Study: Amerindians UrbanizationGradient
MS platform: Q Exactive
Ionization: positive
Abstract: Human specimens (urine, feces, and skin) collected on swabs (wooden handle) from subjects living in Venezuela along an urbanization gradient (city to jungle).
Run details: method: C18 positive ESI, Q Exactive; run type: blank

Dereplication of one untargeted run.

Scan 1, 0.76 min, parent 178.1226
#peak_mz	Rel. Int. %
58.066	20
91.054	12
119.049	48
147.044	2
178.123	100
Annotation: Composition C11H16NO+; not identified further. Likely class: Benzene and substituted derivatives. May be an in-source fragment. Estimated probability 1.00.

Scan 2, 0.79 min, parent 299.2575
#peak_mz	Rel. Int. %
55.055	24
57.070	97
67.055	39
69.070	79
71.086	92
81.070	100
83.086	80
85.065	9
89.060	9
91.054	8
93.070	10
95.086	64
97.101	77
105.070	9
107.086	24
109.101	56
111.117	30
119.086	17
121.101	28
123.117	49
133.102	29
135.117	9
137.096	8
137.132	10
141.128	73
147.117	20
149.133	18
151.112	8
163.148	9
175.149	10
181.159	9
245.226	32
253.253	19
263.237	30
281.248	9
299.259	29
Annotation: Ion C18H35O3+, likely [M+H]+ of C18H34O3; structure open. Likely class: Fatty Acyls. Estimated probability 0.83.
Chance of each structure for C18H34O3 [M+H]+: 9-Oxooctadecanoic acid, CCCCCCCCCC(=O)CCCCCCCC(=O)O (0.46) | 10-Oxooctadecanoic acid, CCCCCCCCC(=O)CCCCCCCCC(=O)O (0.05) | FA 18:1+1O, CCCCCCCCC1OC1CCCCCCCC(=O)O (0.04) | not listed (0.45)

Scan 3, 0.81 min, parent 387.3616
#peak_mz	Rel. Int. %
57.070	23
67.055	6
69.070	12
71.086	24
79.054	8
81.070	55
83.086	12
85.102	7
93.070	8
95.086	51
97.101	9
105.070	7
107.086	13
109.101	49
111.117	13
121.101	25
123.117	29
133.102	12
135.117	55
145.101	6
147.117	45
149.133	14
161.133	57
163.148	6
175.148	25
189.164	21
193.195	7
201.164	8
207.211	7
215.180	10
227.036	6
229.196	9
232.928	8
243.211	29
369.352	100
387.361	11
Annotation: Ion C27H47O+, likely [M+H]+ of C27H46O; structure open. Likely class: Steroids and steroid derivatives. Estimated probability 0.95.
Chance of each structure for C27H46O [M+H]+: Cholestan-3-One, CC(C)CCCC(C)C1CCC2C3CCC4CC(=O)CCC4(C)C3CCC12C (0.17) | CC(C)CCCC(C)C1CCC2C3CCC4CC(O)CCC45CC35CCC12C (0.05) | not listed (0.78)

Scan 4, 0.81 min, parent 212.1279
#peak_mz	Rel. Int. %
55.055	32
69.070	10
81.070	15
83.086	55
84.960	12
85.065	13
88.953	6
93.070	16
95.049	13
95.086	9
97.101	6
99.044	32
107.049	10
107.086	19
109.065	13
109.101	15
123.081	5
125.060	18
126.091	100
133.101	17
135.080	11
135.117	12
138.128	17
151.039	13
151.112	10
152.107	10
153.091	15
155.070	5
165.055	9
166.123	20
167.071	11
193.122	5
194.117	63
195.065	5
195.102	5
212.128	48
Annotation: Composition C11H18NO3+; not identified further. Estimated probability 1.00.

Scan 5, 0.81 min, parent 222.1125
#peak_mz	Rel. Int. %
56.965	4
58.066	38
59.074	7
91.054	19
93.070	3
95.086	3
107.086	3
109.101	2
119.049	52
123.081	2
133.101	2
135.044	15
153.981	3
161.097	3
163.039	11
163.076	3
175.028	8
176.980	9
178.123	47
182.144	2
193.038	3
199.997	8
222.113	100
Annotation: Composition C12H16NO3+; not identified further. Estimated probability 1.00.
Chance of each structure for C12H16NO3 [M]+: C[N+](C)(C)CC(=O)c1ccc(C(=O)O)cc1 (in silico) (0.10) | C[N+](C)(C)C(C(=O)O)C(=O)c1ccccc1 (in silico) (0.10) | not listed (0.80)

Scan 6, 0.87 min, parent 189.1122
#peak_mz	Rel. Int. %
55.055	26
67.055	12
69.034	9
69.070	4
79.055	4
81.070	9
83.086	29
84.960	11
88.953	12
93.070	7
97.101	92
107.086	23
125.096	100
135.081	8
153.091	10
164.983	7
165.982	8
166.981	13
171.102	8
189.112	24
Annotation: Composition C9H17O4+; not identified further. Estimated probability 1.00.

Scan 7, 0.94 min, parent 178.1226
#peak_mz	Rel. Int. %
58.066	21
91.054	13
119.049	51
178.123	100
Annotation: Composition C11H16NO+; not identified further. Likely class: Benzene and substituted derivatives. Estimated probability 1.00.
Chance of each structure for C11H16NO [M]+: (3-formylphenyl)methyl-trimethylazanium, C[N+](C)(C)Cc1cccc(C=O)c1 (0.31) | (2-formylphenyl)methyl-trimethylazanium, C[N+](C)(C)Cc1ccccc1C=O (0.27) | trimethyl(phenacyl)azanium, C[N+](C)(C)CC(=O)c1ccccc1 (0.16) | (4-formylphenyl)methyl-trimethylazanium, C[N+](C)(C)Cc1ccc(C=O)cc1 (0.04) | not listed (0.22)

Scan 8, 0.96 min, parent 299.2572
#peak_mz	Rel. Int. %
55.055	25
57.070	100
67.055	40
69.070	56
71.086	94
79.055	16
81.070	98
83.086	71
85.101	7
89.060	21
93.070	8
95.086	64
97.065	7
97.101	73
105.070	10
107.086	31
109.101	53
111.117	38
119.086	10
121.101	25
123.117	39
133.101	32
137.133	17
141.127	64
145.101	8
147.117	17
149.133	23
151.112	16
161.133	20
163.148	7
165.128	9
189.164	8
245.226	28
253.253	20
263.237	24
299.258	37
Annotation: Composition C18H35O3+; not identified further. Likely class: Fatty Acyls. Estimated probability 1.00.

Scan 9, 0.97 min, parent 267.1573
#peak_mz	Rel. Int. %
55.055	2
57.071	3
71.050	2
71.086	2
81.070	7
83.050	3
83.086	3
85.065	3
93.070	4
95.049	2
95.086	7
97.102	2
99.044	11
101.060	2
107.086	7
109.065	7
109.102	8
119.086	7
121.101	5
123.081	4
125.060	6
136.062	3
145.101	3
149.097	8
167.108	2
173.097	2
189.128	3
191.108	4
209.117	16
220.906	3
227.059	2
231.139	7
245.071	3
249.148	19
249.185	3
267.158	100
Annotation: Composition C15H23O4+; not identified further. Estimated probability 1.00.

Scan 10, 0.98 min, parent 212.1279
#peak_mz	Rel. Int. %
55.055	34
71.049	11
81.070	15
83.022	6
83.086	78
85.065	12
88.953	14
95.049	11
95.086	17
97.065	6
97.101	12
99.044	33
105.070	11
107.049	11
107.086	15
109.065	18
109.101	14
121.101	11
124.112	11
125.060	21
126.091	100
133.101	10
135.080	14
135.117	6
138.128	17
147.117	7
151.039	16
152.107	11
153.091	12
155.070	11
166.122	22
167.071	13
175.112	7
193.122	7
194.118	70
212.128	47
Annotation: Composition C11H18NO3+; not identified further. Estimated probability 1.00.

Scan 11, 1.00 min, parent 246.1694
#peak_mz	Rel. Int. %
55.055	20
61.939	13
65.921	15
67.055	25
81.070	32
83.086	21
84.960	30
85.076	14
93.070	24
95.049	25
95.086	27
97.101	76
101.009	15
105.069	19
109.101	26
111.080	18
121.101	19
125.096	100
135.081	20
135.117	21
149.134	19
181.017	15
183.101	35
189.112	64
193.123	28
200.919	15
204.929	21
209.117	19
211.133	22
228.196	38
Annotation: Ion C12H24NO4+, likely [M+NH4]+ of C12H20O4; structure open. Estimated probability 0.91.
Chance of each structure for C12H20O4 [M+NH4]+: 9-oxo-9-prop-2-enoxynonanoic acid, C=CCOC(=O)CCCCCCCC(=O)O (in silico) (0.13) | 1,5-dioxacyclotetradecane-6,14-dione, O=C1CCCCCCCC(=O)OCCCO1 (0.03) | not listed (0.84)

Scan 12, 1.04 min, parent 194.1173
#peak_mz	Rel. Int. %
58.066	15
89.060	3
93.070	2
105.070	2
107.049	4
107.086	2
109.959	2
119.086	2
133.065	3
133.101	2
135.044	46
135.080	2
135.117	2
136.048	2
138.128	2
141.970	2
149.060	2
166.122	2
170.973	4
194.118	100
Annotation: Composition C11H16NO2+; not identified further. Estimated probability 1.00.
Chance of each structure for C11H16NO2 [M]+: (4-carboxyphenyl)methyl-trimethylazanium, C[N+](C)(C)Cc1ccc(C(=O)O)cc1 (0.30) | not listed (0.70)

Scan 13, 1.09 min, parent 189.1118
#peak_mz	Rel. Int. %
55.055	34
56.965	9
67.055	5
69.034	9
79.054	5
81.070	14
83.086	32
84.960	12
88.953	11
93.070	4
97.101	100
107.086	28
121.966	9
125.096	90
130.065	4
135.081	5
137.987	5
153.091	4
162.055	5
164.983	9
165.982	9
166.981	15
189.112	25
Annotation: Composition C9H17O4+; not identified further. Estimated probability 1.00.

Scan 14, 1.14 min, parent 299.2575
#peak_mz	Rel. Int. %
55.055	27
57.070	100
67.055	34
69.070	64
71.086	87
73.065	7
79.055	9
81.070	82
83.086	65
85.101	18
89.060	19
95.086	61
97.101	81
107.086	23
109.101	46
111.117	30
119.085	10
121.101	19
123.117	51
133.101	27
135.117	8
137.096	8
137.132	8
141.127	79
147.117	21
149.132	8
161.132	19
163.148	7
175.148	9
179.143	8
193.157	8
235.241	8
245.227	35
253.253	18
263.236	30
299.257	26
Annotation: Ion C18H35O3+, likely [M+H]+ of C18H34O3; structure open. Likely class: Fatty Acyls. Estimated probability 0.83.
Chance of each structure for C18H34O3 [M+H]+: 9-Oxooctadecanoic acid, CCCCCCCCCC(=O)CCCCCCCC(=O)O (0.46) | 10-Oxooctadecanoic acid, CCCCCCCCC(=O)CCCCCCCCC(=O)O (0.05) | FA 18:1+1O, CCCCCCCCC1OC1CCCCCCCC(=O)O (0.04) | not listed (0.45)

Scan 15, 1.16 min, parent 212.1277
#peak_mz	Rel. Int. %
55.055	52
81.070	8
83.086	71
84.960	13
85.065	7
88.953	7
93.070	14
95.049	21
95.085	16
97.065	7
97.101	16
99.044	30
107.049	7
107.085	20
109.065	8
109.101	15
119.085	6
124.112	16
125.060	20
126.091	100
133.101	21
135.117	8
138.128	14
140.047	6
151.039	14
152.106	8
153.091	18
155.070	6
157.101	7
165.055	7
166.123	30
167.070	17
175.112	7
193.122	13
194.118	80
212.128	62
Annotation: Composition C11H18NO3+; not identified further. Estimated probability 1.00.

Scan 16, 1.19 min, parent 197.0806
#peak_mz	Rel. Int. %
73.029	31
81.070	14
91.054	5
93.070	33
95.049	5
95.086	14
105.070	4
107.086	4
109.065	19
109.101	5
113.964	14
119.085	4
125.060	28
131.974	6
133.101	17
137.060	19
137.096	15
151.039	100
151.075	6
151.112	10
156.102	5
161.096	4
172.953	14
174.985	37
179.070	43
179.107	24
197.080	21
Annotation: Ion C10H13O4+, likely [M+H]+ of C10H12O4; structure open. Likely class: Organooxygen compounds. Estimated probability 0.96.
Chance of each structure for C10H12O4 [M+H]+: beta-Hydroxypropiovanillone, COc1cc(C(=O)CCO)ccc1O (0.10) | not listed (0.90)

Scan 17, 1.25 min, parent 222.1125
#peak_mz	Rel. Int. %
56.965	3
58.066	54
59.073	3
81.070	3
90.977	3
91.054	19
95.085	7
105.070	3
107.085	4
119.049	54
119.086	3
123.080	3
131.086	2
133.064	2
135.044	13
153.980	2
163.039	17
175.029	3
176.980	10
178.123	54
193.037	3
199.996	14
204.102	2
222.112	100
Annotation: Composition C12H16NO3+; not identified further. Estimated probability 1.00.
Chance of each structure for C12H16NO3 [M]+: C[N+](C)(C)CC(=O)c1ccc(C(=O)O)cc1 (in silico) (0.10) | C[N+](C)(C)C(C(=O)O)C(=O)c1ccccc1 (in silico) (0.10) | not listed (0.80)

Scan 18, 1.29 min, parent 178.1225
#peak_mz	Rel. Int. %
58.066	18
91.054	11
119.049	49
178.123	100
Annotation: Composition C11H16NO+; not identified further. Likely class: Benzene and substituted derivatives. May be an in-source fragment. Estimated probability 1.00.
